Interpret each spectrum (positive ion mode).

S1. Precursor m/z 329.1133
Dominant [> 50 %]: 130.065 [C9H8N+]	312.087 [C17H14NO5+ (loss of NH3)]. Major [20–50 %]: 188.071 [C11H10NO2+]	203.082 [C11H11N2O2+]	294.076 [C17H12NO4+ (loss of H2O + NH3)]. Minor [5–20 %]: 112.076 [C6H10NO+]	116.071 [C5H10NO2+]	125.023 [C6H5O3+]	131.049 [C9H7O+]	131.069	182.045 [C8H8NO4+]	185.165	199.071 [C8H11N2O4+]	205.097 [C11H13N2O2+]	217.130	220.076 [C15H10NO+]	225.160	240.066 [C14H10NO3+ (loss of C3H7NO2)]	248.071 [C16H10NO2+ (loss of CH7NO3)]	266.081 [C16H12NO3+ (loss of CH5NO2)]	268.097 [C16H14NO3+ (loss of CH3NO2)]	313.090	329.113 [C17H17N2O5+ (precursor)]. Trace [≤ 5 %]: 171.077	200.071	214.086 [C13H12NO2+]	276.066	283.108	292.061	295.080.
Call: C17H17N2O5+; most likely C17H16N2O5 as [M+H]+. No structure assigned. tR 1.7 min.

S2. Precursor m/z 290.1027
Dominant [> 50 %]: 272.092 [C15H14NO4+ (loss of H2O)]. Minor [5–20 %]: 226.087 [C14H12NO2+ (loss of CH2O2 + H2O)]	273.096	290.103 [C15H16NO5+ (precursor)].
Call: C15H16NO5+; most likely C15H15NO5 as [M+H]+. No structure assigned. tR 1.9 min.

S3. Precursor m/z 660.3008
Dominant [> 50 %]: 444.225	472.220. Major [20–50 %]: 127.087 [C6H11N2O+]	155.082 [C7H11N2O2+]	189.087 [C7H13N2O4+]	325.151. Minor [5–20 %]: 129.103 [C6H13N2O+]	171.077 [C7H11N2O3+]	229.134 [C14H17N2O+]	257.129 [C15H17N2O2+]	268.129 [C12H18N3O4+]	290.150 [C15H20N3O3+]	318.146	336.156	347.172 [C17H23N4O4+]	375.167	387.167	427.199 [C22H27N4O5+]	445.228	454.208	473.223. Trace [≤ 5 %]: 120.081 [C8H10N+]	143.081	188.103	211.108 [C10H15N2O3+]	250.119	387.202	444.256	455.212	506.225	603.277 [C28H39N6O9+ (loss of C2H3NO)]	660.299 [C30H42N7O10+ (precursor)].
Call: C30H42N7O10+; most likely C30H41N7O10 as [M+H]+. No structure assigned. tR 2.0 min.

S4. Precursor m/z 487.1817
Dominant [> 50 %]: 487.183 [C23H27N4O8+ (precursor)]. Major [20–50 %]: 266.129 [C16H16N3O+]	373.151 [C18H21N4O5+]	441.177 [C22H25N4O6+ (loss of CH2O2)]. Minor [5–20 %]: 116.071 [C5H10NO2+]	129.102 [C6H13N2O+]	229.155 [C11H21N2O3+]	283.156 [C16H19N4O+]	327.145	379.177	423.167 [C22H23N4O5+ (loss of CH2O2 + H2O)]	469.173 [C23H25N4O7+ (loss of H2O)]. Trace [≤ 5 %]: 102.055 [C4H8NO2+]	110.071 [C5H8N3+]	111.055 [C5H7N2O+]	120.081 [C8H10N+]	130.050 [C5H8NO3+]	130.087 [C6H12NO2+]	132.102 [C6H14NO2+]	147.113 [C6H15N2O2+]	156.077 [C6H10N3O2+]	197.129 [C10H17N2O2+]	197.165 [C11H21N2O+]	201.123 [C9H17N2O3+]	212.140 [C10H18N3O2+]	215.139 [C10H19N2O3+]	245.114 [C10H17N2O5+]	267.134	310.119 [C17H16N3O3+]	328.148	329.162	355.141 [C18H19N4O4+]	374.154	397.188 [C21H25N4O4+ (loss of C2H2O4)]	442.180	442.303.
Call: C23H27N4O8+; most likely C23H26N4O8 as [M+H]+. No structure assigned. tR 2.2 min.

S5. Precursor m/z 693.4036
Dominant [> 50 %]: 319.234 [C14H31N4O4+]	357.166	693.404 [C30H57N6O12+ (precursor)]. Major [20–50 %]: 201.124 [C9H17N2O3+]	283.129 [C13H19N2O5+]. Minor [5–20 %]: 165.102 [C9H13N2O+]	175.060 [C7H11O5+]	183.113 [C9H15N2O2+]	320.238	358.169	375.177	401.240	493.287 [C21H41N4O9+]	557.282	575.293 [C25H43N4O11+]. Trace [≤ 5 %]: 129.055 [C6H9O3+]	154.086	166.086 [C9H12NO2+]	301.140.
Call: C30H57N6O12+; most likely C30H56N6O12 as [M+H]+. No structure assigned. tR 2.3 min.
Candidates for C30H56N6O12 [M+H]+, with the chance of each: NCCCCCN(O)C(=O)CCC(=O)NCCCCCN(O)C(=O)CCC(=O)NCCCCCN(O)C(=O)CCC(=O)OCC(O)CO (in silico), p=0.12; something else, p=0.88

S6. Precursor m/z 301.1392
Dominant [> 50 %]: 118.086 [C5H12NO2+]	201.123 [C9H17N2O3+]	238.108 [C12H16NO4+ (loss of CH5NO2)]. Major [20–50 %]: 102.091 [C5H12NO+]	184.097 [C9H14NO3+]	200.092 [C9H14NO4+]	218.103 [C9H16NO5+ (loss of C4H5NO)]	256.118 [C12H18NO5+ (loss of CH3NO)]	282.124	283.129 [C13H19N2O5+ (loss of H2O)]. Minor [5–20 %]: 100.039 [C4H6NO2+]	116.071 [C5H10NO2+]	138.091 [C8H12NO+]	139.039 [C7H7O3+]	144.066 [C6H10NO3+]	154.086 [C8H12NO2+]	155.082 [C7H11N2O2+]	159.092 [C10H11N2+]	159.102 [C8H15O3+]	165.102 [C9H13N2O+]	167.034 [C8H7O4+]	168.102 [C9H14NO2+]	173.081 [C8H13O4+]	175.087 [C10H11N2O+]	188.071 [C11H10NO2+]	192.102 [C11H14NO2+]	202.108 [C9H16NO4+ (loss of C4H5NO2)]	205.097 [C11H13N2O2+ (loss of C2H8O4)]	220.097 [C12H14NO3+ (loss of CH7NO3)]	236.092 [C12H14NO4+ (loss of CH7NO2)]	254.129	266.103 [C13H16NO5+ (loss of H2O + NH3)]	283.108	284.113 [C13H18NO6+ (loss of NH3)]	285.123	301.139 [C13H21N2O6+ (precursor)].
Call: Ion formula C13H21N2O6+; adduct and structure open. tR 2.4 min.

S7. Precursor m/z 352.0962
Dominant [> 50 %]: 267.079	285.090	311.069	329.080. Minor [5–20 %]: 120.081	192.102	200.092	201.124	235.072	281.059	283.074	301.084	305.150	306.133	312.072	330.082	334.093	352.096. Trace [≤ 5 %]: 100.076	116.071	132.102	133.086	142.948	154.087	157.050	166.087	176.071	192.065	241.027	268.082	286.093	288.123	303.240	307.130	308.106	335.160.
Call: No confident match or formula. tR 2.5 min.

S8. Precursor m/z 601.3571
Dominant [> 50 %]: 201.124 [C9H17N2O3+]	383.229	401.240 [C18H33N4O6+]	583.346 [C27H47N6O8+ (loss of H2O)]	601.356 [C27H49N6O9+ (precursor)]. Major [20–50 %]: 166.086 [C9H12NO2+]	183.113 [C9H15N2O2+]	184.097 [C9H14NO3+]	265.119 [C13H17N2O4+]	283.129 [C13H19N2O5+]. Minor [5–20 %]: 165.102 [C9H13N2O+]	301.224 [C14H29N4O3+]	319.234 [C14H31N4O4+]	384.233	402.243	483.245 [C22H35N4O8+]	584.349. Trace [≤ 5 %]: 100.039	202.127	301.140	501.341.
Call: C27H49N6O9+; most likely C27H48N6O9 as [M+H]+. No structure assigned. tR 2.5 min.

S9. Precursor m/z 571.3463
Dominant [> 50 %]: 187.108 [C8H15N2O3+]	385.245 [C18H33N4O5+]	571.346 [C26H47N6O8+ (precursor)]. Major [20–50 %]: 168.102 [C9H14NO2+]	267.134 [C13H19N2O4+]. Minor [5–20 %]: 100.039 [C4H6NO2+]	129.102 [C6H13N2O+]	169.098 [C8H13N2O2+]	183.113 [C9H15N2O2+]	185.129 [C9H17N2O2+]	201.124 [C9H17N2O3+]	285.145 [C13H21N2O5+]	367.234	371.229 [C17H31N4O5+]	386.248	553.335 [C26H45N6O7+ (loss of H2O)]. Trace [≤ 5 %]: 116.071	152.071	154.086 [C8H12NO2+]	166.086	186.112	188.111	203.140	229.155	268.138	283.129	303.239	305.219 [C13H29N4O4+]	387.224 [C17H31N4O6+]	453.235.
Call: C26H47N6O8+; most likely C26H46N6O8 as [M+H]+. No structure assigned. tR 2.5 min.

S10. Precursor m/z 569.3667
Dominant [> 50 %]: 569.366 [C27H49N6O7+ (precursor)]. Major [20–50 %]: 267.134 [C13H19N2O4+]. Minor [5–20 %]: 167.118 [C9H15N2O+]	168.102 [C9H14NO2+]	183.113 [C9H15N2O2+]	185.129 [C9H17N2O2+]	285.145 [C13H21N2O5+]	303.239 [C14H31N4O3+]	369.250 [C18H33N4O4+]	385.245 [C18H33N4O5+]	387.261 [C18H35N4O5+]	451.256 [C22H35N4O6+]	551.356 [C27H47N6O6+ (loss of H2O)]. Trace [≤ 5 %]: 100.039 [C4H6NO2+]	116.071 [C5H10NO2+]	120.081	129.102	166.086	186.113 [C9H16NO3+]	201.123 [C9H17N2O3+]	203.139 [C9H19N2O3+]	266.151 [C13H20N3O3+]	268.138	286.148	287.244 [C14H31N4O2+]	304.243	351.240 [C18H31N4O3+]	352.224	367.235 [C18H31N4O4+]	370.253	386.248	403.257	452.259	469.266 [C22H37N4O7+]	469.350 [C23H45N6O4+]	552.359.
Call: C27H49N6O7+; most likely C27H48N6O7 as [M+H]+. No structure assigned. tR 2.6 min.

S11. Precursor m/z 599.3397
Dominant [> 50 %]: 199.108 [C9H15N2O3+]	201.123 [C9H17N2O3+]	399.224 [C18H31N4O6+]	401.240 [C18H33N4O6+]. Major [20–50 %]: 100.076 [C5H10NO+]	599.341 [C27H47N6O9+ (precursor)]. Minor [5–20 %]: 100.039 [C4H6NO2+]	116.071 [C5H10NO2+]	129.102 [C6H13N2O+]	154.086 [C8H12NO2+]	165.102 [C9H13N2O+]	166.086 [C9H12NO2+]	183.113 [C9H15N2O2+]	202.127	283.129	400.228	402.242. Trace [≤ 5 %]: 110.071	120.081	132.102	138.091	181.097 [C9H13N2O2+]	184.097	187.108	219.134	245.114	249.113	281.114	299.124	301.140	317.219	483.245	581.331 [C27H45N6O8+ (loss of H2O)].
Call: C27H47N6O9+; most likely C27H46N6O9 as [M+H]+. No structure assigned. tR 2.8 min.
Candidates for C27H46N6O9 [M+H]+, with the chance of each: O=C1CCC(=O)N(O)CCCCCNC(=O)CCC(=O)N(O)CCCCCNC(=O)CCC(=O)N(O)CCCC=CN1 (in silico), p=0.13; something else, p=0.87

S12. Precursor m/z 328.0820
Dominant [> 50 %]: 300.087 [C16H14NO5+ (loss of CO)]	310.071 [C17H12NO5+ (loss of H2O)]. Major [20–50 %]: 158.097	194.097 [C14H12N+]	210.092 [C14H12NO+]	229.155	254.081 [C15H12NO3+ (loss of C2H2O3)]	282.076 [C16H12NO4+ (loss of CH2O2)]	328.082 [C17H14NO6+ (precursor)]. Minor [5–20 %]: 116.071	169.134	171.077	184.097	185.107	212.092	215.139	236.071 [C15H10NO2+ (loss of C2H4O4)]	266.081 [C16H12NO3+ (loss of CH2O3)]	301.090	311.075	311.160. Trace [≤ 5 %]: 125.071	185.165	192.081	197.129	208.133	211.108	220.076	226.050 [C13H8NO3+]	255.085	264.065	311.140.
Call: C17H14NO6+; most likely C17H13NO6 as [M+H]+. No structure assigned. tR 2.8 min.

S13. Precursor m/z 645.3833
Dominant [> 50 %]: 227.139 [C11H19N2O3+]. Major [20–50 %]: 419.251 [C18H35N4O7+]. Minor [5–20 %]: 185.129 [C9H17N2O2+]	201.123 [C9H17N2O3+]	219.134 [C9H19N2O4+]	228.143. Trace [≤ 5 %]: 128.107 [C7H14NO+]	345.250.
Call: C29H53N6O10+; most likely C29H52N6O10 as [M+H]+. No structure assigned. tR 2.9 min.
Candidates for C29H52N6O10 [M+H]+, with the chance of each: CC(=O)NCCCCCNC(=O)CCC(=O)N(O)CCCCCNC(=O)CCC(=O)N(O)CCCCCNC(=O)CCC(=O)O (in silico), p=0.22; CC(=O)N(O)CCCCCNC(=O)CCC(=O)N(O)CCCCCNC(=O)CCC(=O)N(O)CCCCCNC(=O)CCC=O, p=0.05; something else, p=0.73

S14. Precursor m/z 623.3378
Dominant [> 50 %]: 623.338 [C27H48N6NaO9+ (precursor)]. Minor [5–20 %]: 103.039 [C4H7O3+]	133.086 [C6H13O3+]. Trace [≤ 5 %]: 104.042	106.063 [C5H9NNa+]	123.089 [C5H12N2Na+]	131.070 [C6H11O3+]	134.089	147.065 [C6H11O4+]	163.097 [C7H15O4+]	175.097 [C8H15O4+]	177.112 [C8H17O4+]	207.123 [C9H19O5+]	223.106 [C9H16N2NaO3+]	235.118 [C10H19O6+]	302.100	323.206	423.222	523.322 [C23H44N6NaO6+].
Call: C27H48N6NaO9+; most likely C27H48N6O9 as [M+Na]+. No structure assigned. Class: Macrolactams. tR 3.0 min.
Candidates for C27H48N6O9 [M+Na]+, with the chance of each: deferrioxamine E, O=C1CCC(O)=NCCCCCN(O)C(=O)CCC(O)=NCCCCCN(O)C(=O)CCC(O)=NCCCCCN1O, p=0.24; something else, p=0.76

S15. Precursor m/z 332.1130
Dominant [> 50 %]: 120.081 [C8H10N+]. Major [20–50 %]: 139.039 [C7H7O3+]. Minor [5–20 %]: 121.084	166.086 [C9H12NO2+]	167.034 [C8H7O4+]	184.097	240.102	268.097	286.107 [C16H16NO4+ (loss of CH2O2)]. Trace [≤ 5 %]: 111.044	155.974	206.003	285.160.
Call: Level 3: related to the [M+H]+ ion of EiM07-17378, O=C(COc1ccc2c3c(c(=O)oc2c1)CCCC3)NCC(=O)NC(Cc1ccccc1)C(=O)O, with -C9H9NO (-147.0684 Da). Likely C17H17NO6, observed as [M+H]+. The formula is firmer than the structure. tR 3.1 min.

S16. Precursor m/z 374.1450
Dominant [> 50 %]: 238.108 [C12H16NO4+]. Major [20–50 %]: 190.107 [C8H16NO4+]	256.118 [C12H18NO5+]. Minor [5–20 %]: 139.039 [C7H7O3+]	167.034 [C8H7O4+]	192.102 [C11H14NO2+]	220.097 [C12H14NO3+]	239.111	266.103 [C13H16NO5+]	284.113 [C13H18NO6+ (loss of C3H6O3)]	356.134 [C16H22NO8+ (loss of H2O)]. Trace [≤ 5 %]: 116.071	132.102	184.061.
Call: Ion formula probably C16H24NO9+. tR 3.1 min.

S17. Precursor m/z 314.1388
Dominant [> 50 %]: 214.086 [C13H12NO2+]	314.139 [C18H20NO4+ (precursor)]. Minor [5–20 %]: 186.092 [C12H12NO+]	215.090. Trace [≤ 5 %]: 215.071	261.076.
Call: Ion formula probably C18H20NO4+. tR 3.1 min.

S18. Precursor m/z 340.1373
Dominant [> 50 %]: 340.137 [C14H23NNaO7+ (precursor)]. Major [20–50 %]: 227.053 [C8H12NaO6+]	268.116 [C11H19NNaO5+ (loss of C3H4O2)]. Minor [5–20 %]: 243.134. Trace [≤ 5 %]: 120.081 [C8H10N+]	154.084 [C6H13NNaO2+]	166.087 [C9H12NO2+]	197.129	228.056	247.060	250.105 [C11H17NNaO4+ (loss of C3H6O3)]	263.139	269.119	281.150	293.186	295.166	297.181	323.161.
Call: C14H23NNaO7+; most likely C14H23NO7 as [M+Na]+. No structure assigned. tR 3.5 min.

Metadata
Organism or sample type: Streptomyces sp. BK387
MS platform: Q Exactive
Preparation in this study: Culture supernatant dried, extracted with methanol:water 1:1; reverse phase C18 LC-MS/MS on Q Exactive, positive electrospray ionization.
This injection: material: culture supernatant; extract: methanol-water (1:1); medium: R2A; strain: Streptomyces sp. BK387; method: C18 reverse phase, positive mode, Q Exactive
Project: Populus trees 153 microbial isolates
